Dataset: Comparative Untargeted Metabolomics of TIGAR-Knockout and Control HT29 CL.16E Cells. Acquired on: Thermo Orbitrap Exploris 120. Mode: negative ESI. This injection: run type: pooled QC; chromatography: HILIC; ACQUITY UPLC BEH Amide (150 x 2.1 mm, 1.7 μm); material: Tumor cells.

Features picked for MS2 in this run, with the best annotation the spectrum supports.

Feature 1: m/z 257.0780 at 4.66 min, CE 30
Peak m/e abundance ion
1 82.0298 9 C4H4NO-
2 127.0514 13 C5H7N2O2-
3 128.0353 100 C5H6NO3-
4 169.0983 18 C8H13N2O2-
5 195.0776 11 C9H11N2O3-
6 202.0788 22
7 203.0864 12
8 213.0882 19 C9H13N2O4-
9 239.0675 35 C10H11N2O5-
10 257.0780 12 C10H13N2O6- precursor
The ion is C10H13N2O6-. Class: Carboxylic acids and derivatives.

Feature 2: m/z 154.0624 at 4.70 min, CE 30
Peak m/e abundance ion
1 41.9985 100 CNO-
2 72.0092 58 C2H2NO2-
3 78.9595 46
4 111.0202 34 C4H3N2O2-
5 154.0632 59 C6H8N3O2- precursor
The ion is C6H8N3O2-.

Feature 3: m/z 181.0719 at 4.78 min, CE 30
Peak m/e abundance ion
1 59.0138 68 C2H3O2-
2 71.0138 56 C3H3O2-
3 73.0295 20 C3H5O2-
4 78.9590 17
5 85.0294 18 C4H5O2-
6 89.0244 100 C3H5O3-
7 101.0244 77 C4H5O3-
8 119.0350 17 C4H7O4-
9 163.0613 16 C6H11O5-
10 181.0717 89 C6H13O6- precursor
Tentative: Mannitol (C6H14O6, [M-H]-), OCC(O)C(O)C(O)C(O)CO, or a close isomer. (Organooxygen compounds)

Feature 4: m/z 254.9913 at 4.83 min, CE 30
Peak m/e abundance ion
1 78.9589 100 O3P-
2 96.9695 23 H2O4P-
3 138.9799 6 C2H4O5P-
4 164.9957 3
5 178.9744 3
6 192.9904 9 C5H6O6P-
7 202.0788 14
8 203.0863 6
9 236.9801 4
10 254.9910 30 C6H8O9P- precursor
Ion C6H8O9P-, likely [M-H]- of C6H9O9P; structure open.

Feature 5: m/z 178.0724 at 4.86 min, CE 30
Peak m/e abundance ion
1 59.0139 100 C2H3O2-
2 71.0139 39 C3H3O2-
3 78.9593 11
4 87.0091 7 C3H3O3-
5 89.0244 44 C3H5O3-
6 101.0241 6 C4H5O3-
7 113.0249 9 C5H5O3-
8 117.0194 5 C4H5O4-
9 119.0355 8 C4H7O4-
10 161.0457 9 C6H9O5-
Ion C6H12NO5-, likely [M-H]- of C6H13NO5; structure open. Class: Organooxygen compounds.
Chance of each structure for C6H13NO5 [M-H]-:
- 2-amino-6-(hydroxymethyl)oxane-3,4,5-triol, NC1OC(CO)C(O)C(O)C1O, p=0.18
- 2-amino-2,5-bis(hydroxymethyl)oxolane-3,4-diol, NC1(CO)OC(CO)C(O)C1O, p=0.12
- Glucosamine, NC1C(O)OC(CO)C(O)C1O, p=0.10
- 3-amino-3-deoxy-glucopyranose, NC1C(O)C(O)OC(CO)C1O, p=0.05
- not listed, p=0.55
